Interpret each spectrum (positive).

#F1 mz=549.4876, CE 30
strong (>30%): 57.0700 [C4H9+] 71.0855 [C5H11+] 95.0852 [C7H11+] 85.1010 [C6H13+] 549.4822 [C35H65O4+ (precursor)] 69.0698 [C5H9+] 81.0698 [C6H9+] 83.0852 [C6H11+] 97.1011 [C7H13+]
medium (5-30%): 109.1008 [C8H13+]
Annotation?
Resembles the [M+H-H2O]+ spectrum of DG 34:1 (m/z 577.5190); the precursor differs by -C2H4. Ion formula C35H65O4+. Retention time: 26.8 min.

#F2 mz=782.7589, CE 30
strong (>30%): 71.0854 [C5H11+] 57.0699 [C4H9+] 85.1009 [C6H13+] 57.0337 [C3H5O+]
medium (5-30%): 509.4922 [C33H65O3+] 537.5156 523.4756 95.0852 [C7H11+] 523.5067 [C34H67O3+] 99.1167 [C7H15+]
Annotation?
Ion C49H100NO5+, likely [M+NH4]+ of C49H96O5; structure open. Retention time: 26.8 min.

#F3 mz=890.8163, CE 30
strong (>30%): 95.0853 [C7H11+] 591.5350 [C38H71O4+] 81.0698 [C6H9+] 603.5306 589.5206 71.0855 [C5H11+] 109.1009 [C8H13+] 83.0852 [C6H11+] 97.1010 [C7H13+] 85.1010 [C6H13+]
Which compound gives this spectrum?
Lipid: TG 53:2 (C56H104O6, [M+NH4]+). Sum composition; the individual chains are not resolved. Retention time: 26.8 min.

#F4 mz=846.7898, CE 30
strong (>30%): 95.0852 [C7H11+] 575.5015 [C37H67O4+] 81.0699 [C6H9+] 589.5168 [C38H69O4+] 83.0852 [C6H11+] 69.0699 [C5H9+] 71.0854 [C5H11+] 563.4973 121.1007 [C9H13+] 109.1007 [C8H13+]
Annotation?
Composition C54H104NO5+; not identified further. Another ion of the same compound would help confirm this. Retention time: 26.8 min.

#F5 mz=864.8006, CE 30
strong (>30%): 577.5171 [C37H69O4+] 95.0853 [C7H11+] 563.5029 [C36H67O4+] 71.0855 [C5H11+] 591.5348 [C38H71O4+] 81.0698 [C6H9+] 85.1010 [C6H13+] 109.1009 [C8H13+] 83.0852 [C6H11+] 97.1009 [C7H13+]
Best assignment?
Composition C54H106NO6+; not identified further. Retention time: 26.8 min.

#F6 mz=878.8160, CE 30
strong (>30%): 88.1117 579.5355 [C37H71O4+] 591.5341 [C38H71O4+] 95.0852 [C7H11+] 577.5170 [C37H69O4+] 605.5477 [C39H73O4+] 81.0697 [C6H9+] 109.1009 [C8H13+] 71.0855 [C5H11+] 83.0852 [C6H11+]
Which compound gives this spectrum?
Composition C55H108NO6+; not identified further. Likely class: Glycerolipids. Retention time: 26.8 min.

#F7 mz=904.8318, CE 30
strong (>30%): 605.5475 [C39H73O4+] 95.0852 [C7H11+] 577.5182 [C37H69O4+] 631.5678 81.0698 [C6H9+] 69.0698 [C5H9+] 109.1009 [C8H13+] 83.0852 [C6H11+] 97.1010 [C7H13+] 71.0854 [C5H11+]
Identity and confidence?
Composition C57H110NO6+; not identified further. Likely class: Glycerolipids. Retention time: 26.8 min.

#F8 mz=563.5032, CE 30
strong (>30%): 57.0699 [C4H9+] 71.0854 [C5H11+] 95.0852 [C7H11+] 85.1010 [C6H13+] 563.5016 [C36H67O4+ (precursor)] 69.0698 [C5H9+] 83.0852 [C6H11+] 81.0698 [C6H9+] 109.1010 [C8H13+]
medium (5-30%): 97.1009 [C7H13+]
What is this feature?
Composition C36H67O4+; not identified further. Likely class: Glycerolipids. Retention time: 26.8 min.

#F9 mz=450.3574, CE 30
strong (>30%): 60.0809 [C3H10N+]
medium (5-30%): 149.0234 [C8H5O3+] 92.0107
weak (<5%): 167.0336 57.0701 312.1371 354.4345 88.1118 86.0832
What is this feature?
Composition C27H48NO4+; not identified further. Retention time: 26.9 min.

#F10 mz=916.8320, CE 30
strong (>30%): 95.0850 [C7H11+] 615.5355 [C40H71O4+] 81.0698 [C6H9+] 629.5467 [C41H73O4+] 92.0095 565.5161 [C36H69O4+] 109.1013 [C8H13+] 593.5442 83.0852 [C6H11+] 67.0541 [C5H7+]
Identity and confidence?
Composition C58H110NO6+; not identified further. Retention time: 26.9 min.

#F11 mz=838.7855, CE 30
strong (>30%): 565.5188 [C36H69O4+] 551.5013 [C35H67O4+] 71.0854 [C5H11+] 95.0852 [C7H11+] 85.1009 [C6H13+]
medium (5-30%): 109.1008 [C8H13+] 537.4873 [C34H65O4+] 579.5339 [C37H71O4+] 81.0698 [C6H9+] 83.0852 [C6H11+]
Which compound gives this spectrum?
Composition C52H104NO6+; not identified further. Likely class: Glycerolipids. Retention time: 26.9 min.

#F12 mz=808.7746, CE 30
strong (>30%): 71.0855 [C5H11+] 57.0701 [C4H9+] 85.1011 [C6H13+] 549.4869 57.0337 [C3H5O+]
medium (5-30%): 535.4883 95.0853 [C7H11+] 537.5046 81.0696 [C6H9+] 83.0853 [C6H11+]
Best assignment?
Ion C51H102NO5+, likely [M+NH4]+ of C51H98O5; structure open. Retention time: 26.9 min.

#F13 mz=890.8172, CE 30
strong (>30%): 95.0852 [C7H11+] 81.0696 [C6H9+] 591.5350 [C38H71O4+] 71.0854 [C5H11+] 83.0852 [C6H11+] 603.5303 589.5184 [C38H69O4+] 69.0697 [C5H9+] 109.1013 [C8H13+] 593.5450
What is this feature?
Composition C56H108NO6+; not identified further. Likely class: Glycerolipids. Retention time: 26.9 min.

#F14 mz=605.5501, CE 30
strong (>30%): 605.5475 [C39H73O4+ (precursor)] 95.0853 [C7H11+] 81.0697 [C6H9+] 71.0855 [C5H11+] 57.0701 [C4H9+] 109.1014 [C8H13+] 69.0700 [C5H9+] 97.1014 [C7H13+] 83.0858 [C6H11+] 85.1013 [C6H13+]
Which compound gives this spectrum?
Composition C39H73O4+; not identified further. Likely class: Glycerolipids. Retention time: 26.9 min.

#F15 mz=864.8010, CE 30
strong (>30%): 565.5191 [C36H69O4+] 95.0852 [C7H11+] 71.0854 [C5H11+] 81.0698 [C6H9+] 577.5159 [C37H69O4+] 591.5363 85.1009 [C6H13+] 109.1010 [C8H13+] 83.0852 [C6H11+] 97.1010 [C7H13+]
What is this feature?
Composition C54H106NO6+; not identified further. Retention time: 26.9 min.

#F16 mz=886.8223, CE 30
strong (>30%): 71.0853 [C5H11+] 85.1010 [C6H13+] 603.5300 92.0072 95.0855 [C7H11+] 109.1014 [C8H13+] 92.0122 83.0855 [C6H11+] 67.0541 [C5H7+]
medium (5-30%): 97.1014 [C7H13+]
Best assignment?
Composition C57H108NO5+; not identified further. Retention time: 26.9 min.

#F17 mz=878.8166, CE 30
strong (>30%): 605.5463 95.0851 [C7H11+] 577.5168 [C37H69O4+] 579.5352 [C37H71O4+] 81.0697 [C6H9+] 71.0854 [C5H11+] 83.0854 [C6H11+] 591.5337 [C38H71O4+] 109.1008 [C8H13+] 97.1009 [C7H13+]
Best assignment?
[M+NH4]+ of TG 52:1, C55H104O6 (rule-based lipid annotation). Retention time: 26.9 min.

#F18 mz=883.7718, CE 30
strong (>30%): 883.7720 [C55H104NaO6+ (precursor)]
medium (5-30%): 81.0696 [C6H9+] 95.0852 [C7H11+] 71.0852 [C5H11+] 627.5336 688.3132 92.0104 69.0698 [C5H9+] 85.1010 [C6H13+] 613.5154 [C38H70NaO4+]
Annotation?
Ion formula probably C55H104NaO6+. Retention time: 26.9 min.

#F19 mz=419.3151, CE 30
strong (>30%): 149.0227 [C8H5O3+] 71.0855 [C5H11+] 57.0699 [C4H9+] 85.1009 [C6H13+]
medium (5-30%): 354.7534 232.8490 171.1837 73.0603 68.0011 67.0877
Identity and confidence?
Composition C26H43O4+; not identified further. Retention time: 27.0 min.

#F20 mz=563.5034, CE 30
strong (>30%): 71.0855 [C5H11+] 57.0700 [C4H9+] 92.0093 85.1010 [C6H13+] 83.0852 [C6H11+] 69.0699 [C5H9+] 97.1010 [C7H13+] 81.0697 [C6H9+] 95.0853 [C7H11+] 563.4955 [C36H67O4+ (precursor)]
Annotation?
Ion C36H67O4+, likely [M+H-H2O]+ of C36H68O5; structure open. Retention time: 27.0 min.

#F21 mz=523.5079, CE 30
strong (>30%): 71.0855 [C5H11+] 57.0701 [C4H9+] 85.1011 [C6H13+]
medium (5-30%): 57.0336 [C3H5O+] 95.0853 [C7H11+] 92.0093 143.8905 205.0680 64.9995
Which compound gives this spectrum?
Ion formula probably C34H67O3+. Retention time: 27.0 min.

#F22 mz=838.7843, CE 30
strong (>30%): 565.5168 [C36H69O4+] 95.0853 [C7H11+] 71.0854 [C5H11+] 81.0697 [C6H9+] 85.1010 [C6H13+] 551.4993 83.0856 [C6H11+] 109.1009 [C8H13+] 92.0095 69.0698 [C5H9+]
Annotation?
[M+NH4]+ of TG 49:0, C52H100O6 (rule-based lipid annotation). Retention time: 27.0 min.

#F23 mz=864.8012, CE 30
strong (>30%): 92.0102 95.0853 [C7H11+] 71.0853 [C5H11+] 591.5341 [C38H71O4+] 83.0857 [C6H11+] 577.5171 [C37H69O4+] 109.1014 [C8H13+] 69.0700 [C5H9+] 85.1013 [C6H13+] 97.1011 [C7H13+]
What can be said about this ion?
Composition C54H106NO6+; not identified further. Likely class: Glycerolipids. Retention time: 27.1 min.

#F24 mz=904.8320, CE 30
strong (>30%): 605.5474 [C39H73O4+] 603.5311 95.0852 [C7H11+] 81.0698 [C6H9+] 83.0852 [C6H11+] 97.1008 [C7H13+]
medium (5-30%): 69.0697 [C5H9+] 109.1008 [C8H13+] 121.1008 [C9H13+] 67.0541 [C5H7+]
Identity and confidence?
triacylglycerol; TG 54:2; C57H106O6; [M+NH4]+. Retention time: 27.1 min.

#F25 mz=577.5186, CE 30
strong (>30%): 57.0699 [C4H9+] 71.0854 [C5H11+] 95.0852 [C7H11+] 577.5162 [C37H69O4+ (precursor)] 81.0698 [C6H9+] 83.0852 [C6H11+] 69.0697 [C5H9+] 85.1010 [C6H13+] 109.1009 [C8H13+] 97.1009 [C7H13+]
What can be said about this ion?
Composition C37H69O4+; not identified further. Retention time: 27.1 min.

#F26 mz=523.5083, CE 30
strong (>30%): 57.0700 [C4H9+] 71.0854 [C5H11+] 85.1010 [C6H13+] 57.0337 [C3H5O+]
medium (5-30%): 95.0852 [C7H11+]
weak (<5%): 92.0095 99.1168 [C7H15+] 109.1014 83.0855 69.0698
What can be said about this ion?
Ion formula probably C34H67O3+. Retention time: 27.1 min.

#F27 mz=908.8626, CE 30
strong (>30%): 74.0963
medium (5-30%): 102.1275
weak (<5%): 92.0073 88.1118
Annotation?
Composition C57H114NO6+; not identified further. Likely class: Glycerolipids. Retention time: 27.1 min.

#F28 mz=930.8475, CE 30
strong (>30%): 81.0697 [C6H9+] 95.0854 [C7H11+] 631.5585 83.0852 [C6H11+] 92.0084 71.0854 [C5H11+] 605.5466 109.1010 [C8H13+] 67.0541 [C5H7+] 97.1009 [C7H13+]
What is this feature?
Composition C59H112NO6+; not identified further. Likely class: Glycerolipids. Retention time: 27.1 min.

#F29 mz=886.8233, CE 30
strong (>30%): 71.0853 [C5H11+] 85.1013 [C6H13+] 95.0860 [C7H11+] 537.5219 [C35H69O3+] 81.0698 [C6H9+] 92.0120
medium (5-30%): 83.0855 [C6H11+] 819.3889 69.0700 [C5H9+] 109.1018 [C8H13+]
Identity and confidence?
Composition C57H108NO5+; not identified further. Retention time: 27.2 min.

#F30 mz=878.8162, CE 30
strong (>30%): 577.5175 [C37H69O4+] 605.5468 95.0853 [C7H11+] 579.5359 81.0698 [C6H9+] 83.0852 [C6H11+] 71.0854 [C5H11+] 85.1010 [C6H13+] 97.1011 [C7H13+] 607.5642 [C39H75O4+]
What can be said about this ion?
Composition C55H108NO6+; not identified further. Retention time: 27.2 min.

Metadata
Sample origin: Mus musculus
Instrument: Thermo Q Exactive Orbitrap
Run details: genotype: wild type; time: 96 h; dose: 100 uM; strain: 3T3-L1; treatment: odd-chain fatty acid mix (FA 15:0, FA 17:0); material: differentiated adipocytes (cultured cells)
Study: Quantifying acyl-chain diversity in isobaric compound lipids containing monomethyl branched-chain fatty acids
